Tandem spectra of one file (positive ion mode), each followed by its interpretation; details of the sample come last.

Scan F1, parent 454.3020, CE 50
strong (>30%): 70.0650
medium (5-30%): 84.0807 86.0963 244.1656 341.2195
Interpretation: Ion C22H40N5O5+, likely [M+H]+ of C22H39N5O5; structure open. Retention 643 s.
Fragment ions: 70.0650 = C4H8N+ | 84.0807 = C5H10N+ | 86.0963 = C5H12N+ | 244.1656 = C11H22N3O3+ | 341.2195 = C18H31NO5+•
Possible structures for C22H39N5O5 [M+H]+ (probability): CCC(C)C(N)C(=O)N1CCCC1C(=O)N1CCCC1C(=O)NC(CCCCN)C(=O)O (in silico), p=0.20 | other, p=0.80

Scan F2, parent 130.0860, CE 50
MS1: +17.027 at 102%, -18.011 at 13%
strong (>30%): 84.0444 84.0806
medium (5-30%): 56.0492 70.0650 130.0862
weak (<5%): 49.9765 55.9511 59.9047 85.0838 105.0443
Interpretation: Ion formula C6H12NO2+; adduct and structure open. Class: Carboxylic acids and derivatives. Retention 644 s.
Fragment ions: 56.0492 = C3H6N+ loss of C3H6O2 | 70.0650 = C4H8N+ loss of C2H4O2 | 84.0444 = C4H6NO+ loss of C2H6O | 84.0806 = C5H10N+ loss of CH2O2 | 130.0862 = C6H12NO2+ (precursor)

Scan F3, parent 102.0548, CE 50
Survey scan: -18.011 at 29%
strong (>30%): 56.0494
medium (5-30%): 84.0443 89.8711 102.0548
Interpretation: Ion formula C4H8NO2+; adduct and structure open. May be an in-source fragment. Retention 644 s.
Fragment ions: 56.0494 = C3H6N+ loss of CH2O2 | 84.0443 = C4H6NO+ loss of H2O | 102.0548 = C4H8NO2+ (precursor)

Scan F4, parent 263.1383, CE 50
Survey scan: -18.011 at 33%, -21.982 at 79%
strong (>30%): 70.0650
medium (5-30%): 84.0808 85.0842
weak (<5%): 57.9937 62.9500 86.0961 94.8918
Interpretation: Ion C14H19N2O3+, likely [M+H]+ of C14H18N2O3; structure open. Retention 645 s.
Fragment ions: 70.0650 = C4H8N+ | 84.0808 = C5H10N+ | 86.0961 = C5H12N+
Possible structures for C14H18N2O3 [M+H]+ (probability): Prolylyphenylalanine, O=C(O)C(Cc1ccccc1)NC(=O)C1CCCN1, p=0.16 | other, p=0.84

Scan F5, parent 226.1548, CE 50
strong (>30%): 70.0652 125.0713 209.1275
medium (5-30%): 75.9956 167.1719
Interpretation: Ion formula C11H20N3O2+; adduct and structure open. Retention 645 s.
Fragment ions: 70.0652 = C4H8N+ | 125.0713 = C6H9N2O+ | 209.1275 = C11H17N2O2+ loss of NH3

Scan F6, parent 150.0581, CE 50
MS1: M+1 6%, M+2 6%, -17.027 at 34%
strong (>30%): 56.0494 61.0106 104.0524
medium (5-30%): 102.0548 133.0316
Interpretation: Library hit: Methionine; C5H11NO2S; [M+H]+; CSCCC(N)C(=O)O. (Organic acids and derivatives > Carboxylic acids and derivatives). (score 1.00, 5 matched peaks). Retention 645 s.
Fragment ions: 56.0494 = C3H6N+ loss of C2H6O2S | 61.0106 = C2H5S+ loss of C3H7NO2 | 102.0548 = C4H8NO2+ loss of CH4S | 104.0524 = C4H10NS+ loss of CH2O2 | 133.0316 = C5H9O2S+ loss of NH3

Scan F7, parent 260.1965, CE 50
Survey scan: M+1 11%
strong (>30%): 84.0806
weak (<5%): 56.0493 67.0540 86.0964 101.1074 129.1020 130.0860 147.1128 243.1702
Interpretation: H-Lys-Leu-OH, C12H25N3O3, [M+H]+, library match (level 2). SMILES C(=O)(NC(CC(C)C)C(=O)O)C(N)CCCCN A positional isomer or stereoisomer could give the same spectrum. (Organic acids and derivatives / Carboxylic acids and derivatives). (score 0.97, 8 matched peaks). Retention 645 s.
Fragment ions: 56.0493 = C3H6N+ | 67.0540 = C5H7+ | 84.0806 = C5H10N+ | 86.0964 = C5H12N+ | 101.1074 = C5H13N2+ | 129.1020 = C6H13N2O+ | 130.0860 = C6H12NO2+ | 147.1128 = C6H15N2O2+ | 243.1702 = C12H23N2O3+ loss of NH3

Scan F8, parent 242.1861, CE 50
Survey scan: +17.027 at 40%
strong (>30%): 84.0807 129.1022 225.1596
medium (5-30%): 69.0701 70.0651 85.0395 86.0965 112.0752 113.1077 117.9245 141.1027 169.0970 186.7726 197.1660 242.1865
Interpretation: Ion C12H24N3O2+, likely [M+H]+ of C12H23N3O2; structure open. Retention 644 s.
Fragment ions: 69.0701 = C5H9+ | 70.0651 = C4H8N+ | 84.0807 = C5H10N+ | 85.0395 = C3H5N2O+ | 86.0965 = C5H12N+ | 112.0752 = C6H10NO+ | 113.1077 = C6H13N2+ | 129.1022 = C6H13N2O+ | 141.1027 = C7H13N2O+ | 169.0970 = C8H13N2O2+ loss of C4H11N | 225.1596 = C12H21N2O2+ loss of NH3 | 242.1865 = C12H24N3O2+ (precursor)
Possible structures for C12H23N3O2 [M+H]+ (probability): 3-(4-aminobutyl)-6-(2-methylpropyl)piperazine-2,5-dione, CC(C)CC1NC(=O)C(CCCCN)NC1=O, p=0.24 | 3-(4-aminobutyl)-6-[(2S)-butan-2-yl]piperazine-2,5-dione, CCC(C)C1NC(=O)C(CCCCN)NC1=O (in silico), p=0.04 | other, p=0.72

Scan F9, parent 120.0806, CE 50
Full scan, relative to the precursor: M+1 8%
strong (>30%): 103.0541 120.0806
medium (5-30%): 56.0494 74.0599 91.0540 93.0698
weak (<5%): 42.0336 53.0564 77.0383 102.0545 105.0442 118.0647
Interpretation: Ion formula C8H10N+; adduct and structure open. May be an in-source fragment. Retention 644 s.
Fragment ions: 56.0494 = C3H6N+ loss of C5H4 | 77.0383 = C6H5+ loss of C2H5N | 91.0540 = C7H7+ loss of CH3N | 93.0698 = C7H9+ loss of HCN | 103.0541 = C8H7+ loss of NH3 | 120.0806 = C8H10N+ (precursor)

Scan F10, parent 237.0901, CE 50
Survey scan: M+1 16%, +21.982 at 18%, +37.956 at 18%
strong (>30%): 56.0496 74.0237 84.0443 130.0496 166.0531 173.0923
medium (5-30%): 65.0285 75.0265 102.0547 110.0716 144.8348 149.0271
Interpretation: Ion C8H17N2O4S+, likely [M+H]+ of C8H16N2O4S; structure open. Class: Carboxylic acids and derivatives. Retention 645 s.
Fragment ions: 56.0496 = C3H6N+ | 74.0237 = C2H4NO2+ | 84.0443 = C4H6NO+ | 102.0547 = C4H8NO2+ | 130.0496 = C5H8NO3+ | 149.0271 = C5H9O3S+ loss of C3H8N2O | 166.0531 = C5H12NO3S+ loss of C3H5NO | 173.0923 = C7H13N2O3+ loss of CH4OS
Possible structures for C8H16N2O4S [M+H]+ (probability): 2-(2-aminopropanoylamino)-4-methylsulfinylbutanoic acid, CC(N)C(=O)NC(CCS(C)=O)C(=O)O, p=0.28 | other, p=0.72

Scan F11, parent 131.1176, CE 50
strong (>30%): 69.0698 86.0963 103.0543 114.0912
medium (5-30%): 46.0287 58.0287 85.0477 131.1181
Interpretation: Ion C6H15N2O+, likely [M+H]+ of C6H14N2O; structure open. Class: Carboxylic acids and derivatives. Retention 643 s.
Fragment ions: 46.0287 = CH4NO+ loss of C5H11N | 58.0287 = C2H4NO+ loss of C4H11N | 69.0698 = C5H9+ loss of CH6N2O | 86.0963 = C5H12N+ loss of CH3NO | 114.0912 = C6H12NO+ loss of NH3 | 131.1181 = C6H15N2O+ (precursor)
Possible structures for C6H14N2O [M+H]+ (probability): N-(5-aminopentyl)formamide, NCCCCCNC=O, p=0.45 | other, p=0.55

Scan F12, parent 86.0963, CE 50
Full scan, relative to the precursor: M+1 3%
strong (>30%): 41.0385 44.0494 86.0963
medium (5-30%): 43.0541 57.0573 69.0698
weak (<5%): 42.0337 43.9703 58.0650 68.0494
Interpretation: Ion formula C5H12N+; adduct and structure open. May be an in-source fragment. Retention 644 s.
Fragment ions: 41.0385 = C3H5+ loss of C2H7N | 42.0337 = C2H4N+ loss of C3H8 | 43.0541 = C3H7+ loss of C2H5N | 44.0494 = C2H6N+ loss of C3H6 | 69.0698 = C5H9+ loss of NH3 | 86.0963 = C5H12N+ (precursor)

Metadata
Organism: Escherichia coli
Acquired on: Thermo Orbitrap Exploris 240
Material: culture supernatant
Time: 2 h
Treatment: untreated growth control
Strain: clinical isolate
This injection: sample source: E coli bacteria medium supernatant; timepoint: 2h
Dataset: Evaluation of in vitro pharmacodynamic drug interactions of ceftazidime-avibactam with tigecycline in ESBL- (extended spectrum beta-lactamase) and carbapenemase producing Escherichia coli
